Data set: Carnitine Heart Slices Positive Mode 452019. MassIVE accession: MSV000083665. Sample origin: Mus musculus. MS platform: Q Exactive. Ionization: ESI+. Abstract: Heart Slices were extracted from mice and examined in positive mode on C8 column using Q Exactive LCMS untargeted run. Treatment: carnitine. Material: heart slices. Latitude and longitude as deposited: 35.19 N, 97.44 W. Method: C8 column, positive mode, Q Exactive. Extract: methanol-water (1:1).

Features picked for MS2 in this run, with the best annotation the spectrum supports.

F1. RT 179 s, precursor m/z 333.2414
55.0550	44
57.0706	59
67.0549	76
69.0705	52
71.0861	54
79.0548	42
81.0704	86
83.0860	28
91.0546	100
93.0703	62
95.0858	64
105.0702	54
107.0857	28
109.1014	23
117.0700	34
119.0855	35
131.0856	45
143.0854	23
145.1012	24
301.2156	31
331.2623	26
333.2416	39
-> Formula only (level 4): ion C21H33O3+; adduct uncertain.
Fragment ions: 333.2416 precursor; 301.2156 C20H29O2+; 145.1012 C11H13+; 143.0854 C11H11+; 131.0856 C10H11+; 119.0855 C9H11+; 117.0700 C9H9+; 109.1014 C8H13+; 107.0857 C8H11+; 105.0702 C8H9+; 95.0858 C7H11+; 93.0703 C7H9+; 91.0546 C7H7+; 83.0860 C6H11+; 81.0704 C6H9+; 79.0548 C6H7+; 71.0861 C5H11+; 69.0705 C5H9+; 67.0549 C5H7+; 57.0706 C4H9+; 55.0550 C4H7+

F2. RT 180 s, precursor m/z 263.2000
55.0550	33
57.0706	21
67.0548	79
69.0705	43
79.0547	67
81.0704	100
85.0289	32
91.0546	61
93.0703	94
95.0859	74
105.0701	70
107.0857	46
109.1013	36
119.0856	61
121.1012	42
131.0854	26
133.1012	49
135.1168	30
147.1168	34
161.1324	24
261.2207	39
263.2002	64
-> Composition C17H27O2+; not identified further. Class: Fatty Acyls. Estimated probability 1.00.
Fragment ions: 263.2002 precursor; 161.1324 C12H17+; 147.1168 C11H15+; 135.1168 C10H15+; 133.1012 C10H13+; 131.0854 C10H11+; 121.1012 C9H13+; 119.0856 C9H11+; 109.1013 C8H13+; 107.0857 C8H11+; 105.0701 C8H9+; 95.0859 C7H11+; 93.0703 C7H9+; 91.0546 C7H7+; 85.0289 C4H5O2+; 81.0704 C6H9+; 79.0547 C6H7+; 69.0705 C5H9+; 67.0548 C5H7+; 57.0706 C4H9+; 55.0550 C4H7+

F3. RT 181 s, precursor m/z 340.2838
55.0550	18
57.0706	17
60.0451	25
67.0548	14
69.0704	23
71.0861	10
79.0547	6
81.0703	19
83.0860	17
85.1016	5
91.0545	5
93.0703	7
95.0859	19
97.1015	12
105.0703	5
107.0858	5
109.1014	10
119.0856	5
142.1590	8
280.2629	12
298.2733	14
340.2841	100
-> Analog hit: MG 18:1 | [M+H-H2O]+ | delta +0.9952 | +N -CH. That gives C20H38NO3+. Treat the relationship as a lead only.
Fragment ions: 340.2841 precursor; 109.1014 C8H13+; 107.0858 C8H11+; 105.0703 C8H9+; 97.1015 C7H13+; 95.0859 C7H11+; 93.0703 C7H9+; 91.0545 C7H7+; 85.1016 C6H13+; 83.0860 C6H11+; 81.0703 C6H9+; 79.0547 C6H7+; 71.0861 C5H11+; 69.0704 C5H9+; 67.0548 C5H7+; 57.0706 C4H9+; 55.0550 C4H7+

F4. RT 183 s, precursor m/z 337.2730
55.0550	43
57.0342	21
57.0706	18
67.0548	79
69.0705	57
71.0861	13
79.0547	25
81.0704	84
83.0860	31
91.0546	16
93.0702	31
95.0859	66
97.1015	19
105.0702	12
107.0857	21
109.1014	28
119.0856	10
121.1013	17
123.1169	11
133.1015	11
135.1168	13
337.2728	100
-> Composition C21H37O3+; not identified further. Estimated probability 1.00.
Fragment ions: 337.2728 precursor; 135.1168 C10H15+; 133.1015 C10H13+; 123.1169 C9H15+; 121.1013 C9H13+; 119.0856 C9H11+; 109.1014 C8H13+; 107.0857 C8H11+; 105.0702 C8H9+; 97.1015 C7H13+; 95.0859 C7H11+; 93.0702 C7H9+; 91.0546 C7H7+; 83.0860 C6H11+; 81.0704 C6H9+; 79.0547 C6H7+; 71.0861 C5H11+; 69.0705 C5H9+; 67.0548 C5H7+; 57.0706 C4H9+; 57.0342 C3H5O+; 55.0550 C4H7+

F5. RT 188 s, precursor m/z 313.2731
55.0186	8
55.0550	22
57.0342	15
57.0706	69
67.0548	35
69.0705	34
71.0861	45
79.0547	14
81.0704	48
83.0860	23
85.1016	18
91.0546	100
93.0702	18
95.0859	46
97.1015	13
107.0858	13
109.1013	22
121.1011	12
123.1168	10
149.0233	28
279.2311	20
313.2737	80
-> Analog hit: MG 22:0 | [M+H-H2O]+ | delta -84.0939 | -C6H12. That gives C19H37O3+. The link is tentative.
Fragment ions: 313.2737 precursor; 123.1168 C9H15+; 121.1011 C9H13+; 109.1013 C8H13+; 107.0858 C8H11+; 97.1015 C7H13+; 95.0859 C7H11+; 93.0702 C7H9+; 91.0546 C7H7+; 85.1016 C6H13+; 83.0860 C6H11+; 81.0704 C6H9+; 79.0547 C6H7+; 71.0861 C5H11+; 69.0705 C5H9+; 67.0548 C5H7+; 57.0706 C4H9+; 57.0342 C3H5O+; 55.0550 C4H7+

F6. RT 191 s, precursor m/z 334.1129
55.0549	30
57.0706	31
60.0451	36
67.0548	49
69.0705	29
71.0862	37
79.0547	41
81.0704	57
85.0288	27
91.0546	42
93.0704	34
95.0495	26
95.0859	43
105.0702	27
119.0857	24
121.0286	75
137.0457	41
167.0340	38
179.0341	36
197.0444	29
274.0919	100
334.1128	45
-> Composition C13H20NO9+; not identified further. Estimated probability 0.96.
Fragment ions: 334.1128 precursor; 274.0919 C11H16NO7+; 197.0444 C9H9O5+; 179.0341 C9H7O4+; 167.0340 C8H7O4+; 137.0457 C4H9O5+; 121.0286 C7H5O2+; 119.0857 C9H11+; 105.0702 C8H9+; 95.0859 C7H11+; 95.0495 C6H7O+; 93.0704 C7H9+; 91.0546 C7H7+; 85.0288 C4H5O2+; 81.0704 C6H9+; 79.0547 C6H7+; 71.0862 C5H11+; 69.0705 C5H9+; 67.0548 C5H7+; 60.0451 C2H6NO+; 57.0706 C4H9+; 55.0549 C4H7+

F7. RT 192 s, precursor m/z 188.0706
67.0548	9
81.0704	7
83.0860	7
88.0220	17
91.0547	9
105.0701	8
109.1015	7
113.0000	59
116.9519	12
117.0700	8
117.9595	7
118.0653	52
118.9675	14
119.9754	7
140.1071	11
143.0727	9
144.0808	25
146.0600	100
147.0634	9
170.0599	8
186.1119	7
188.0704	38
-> Composition C11H10NO2+; not identified further. Estimated probability 1.00.
Fragment ions: 188.0704 precursor; 170.0599 C11H8NO+; 146.0600 C9H8NO+; 144.0808 C10H10N+; 118.0653 C8H8N+; 117.0700 C9H9+; 105.0701 C8H9+; 91.0547 C7H7+; 67.0548 C5H7+

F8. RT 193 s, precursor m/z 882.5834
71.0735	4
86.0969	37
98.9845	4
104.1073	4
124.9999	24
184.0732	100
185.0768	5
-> Unassigned.

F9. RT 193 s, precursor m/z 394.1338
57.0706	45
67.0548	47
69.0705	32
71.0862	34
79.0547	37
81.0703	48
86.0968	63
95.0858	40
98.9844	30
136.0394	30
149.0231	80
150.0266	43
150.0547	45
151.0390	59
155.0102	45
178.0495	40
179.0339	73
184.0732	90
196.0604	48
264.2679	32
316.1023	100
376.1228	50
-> Formula only (level 4): ion C15H24NO11+; adduct uncertain.
Fragment ions: 316.1023 C13H18NO8+; 196.0604 C9H10NO4+; 184.0732 C9H12O4+•; 179.0339 C9H7O4+; 178.0495 C9H8NO3+; 151.0390 C8H7O3+; 150.0547 C8H8NO2+; 149.0231 C8H5O3+; 136.0394 C7H6NO2+; 95.0858 C7H11+; 86.0968 C5H12N+; 81.0703 C6H9+; 79.0547 C6H7+; 71.0862 C5H11+; 69.0705 C5H9+; 67.0548 C5H7+; 57.0706 C4H9+

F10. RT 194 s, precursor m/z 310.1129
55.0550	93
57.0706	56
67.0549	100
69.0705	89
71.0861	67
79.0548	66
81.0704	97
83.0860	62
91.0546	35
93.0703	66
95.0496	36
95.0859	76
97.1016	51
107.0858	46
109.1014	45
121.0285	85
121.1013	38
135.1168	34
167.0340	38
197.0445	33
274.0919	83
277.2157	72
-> C11H20NO9+; most likely C11H19NO9 as [M+H]+. No structure assigned. Estimated probability 0.71.
Ranked candidates for C11H19NO9 [M+H]+: 14% N-acetylneuraminate, CC(=O)NC1C(O)CC(O)(C(=O)O)OC1C(O)C(O)CO; 6% Aceneuramic acid, CC(=O)NC(C(O)CC(=O)C(=O)O)C(O)C(O)C(O)CO; 80% other
Fragment ions: 274.0919 C11H16NO7+; 197.0445 C9H9O5+; 167.0340 C8H7O4+; 135.1168 C10H15+; 121.1013 C9H13+; 121.0285 C7H5O2+; 109.1014 C8H13+; 107.0858 C8H11+; 97.1016 C7H13+; 95.0859 C7H11+; 95.0496 C6H7O+; 93.0703 C7H9+; 91.0546 C7H7+; 83.0860 C6H11+; 81.0704 C6H9+; 79.0548 C6H7+; 71.0861 C5H11+; 69.0705 C5H9+; 67.0549 C5H7+; 57.0706 C4H9+; 55.0550 C4H7+

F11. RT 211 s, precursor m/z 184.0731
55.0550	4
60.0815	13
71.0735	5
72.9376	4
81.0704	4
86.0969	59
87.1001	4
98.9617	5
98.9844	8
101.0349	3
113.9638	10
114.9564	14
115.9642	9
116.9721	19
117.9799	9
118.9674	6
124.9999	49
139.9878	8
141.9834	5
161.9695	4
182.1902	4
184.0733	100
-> Composition C5H15NO4P+; not identified further. Possibly formed in the source. Estimated probability 1.00.
Fragment ions: 184.0733 precursor; 124.9999 C2H6O4P+; 98.9844 H4O4P+; 86.0969 C5H12N+; 60.0815 C3H10N+; 55.0550 C4H7+

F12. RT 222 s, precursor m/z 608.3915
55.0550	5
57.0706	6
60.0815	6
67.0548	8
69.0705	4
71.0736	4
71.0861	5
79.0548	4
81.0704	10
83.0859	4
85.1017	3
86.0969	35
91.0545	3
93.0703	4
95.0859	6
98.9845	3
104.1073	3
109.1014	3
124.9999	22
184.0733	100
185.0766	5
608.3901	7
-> Composition C30H59NO9P+; not identified further. Class: Glycerophospholipids. Estimated probability 0.92.
Fragment ions: 608.3901 precursor; 184.0733 C5H15NO4P+; 124.9999 C2H6O4P+; 95.0859 C7H11+; 93.0703 C7H9+; 86.0969 C5H12N+; 81.0704 C6H9+; 79.0548 C6H7+; 71.0861 C5H11+; 69.0705 C5H9+; 67.0548 C5H7+; 60.0815 C3H10N+; 57.0706 C4H9+; 55.0550 C4H7+
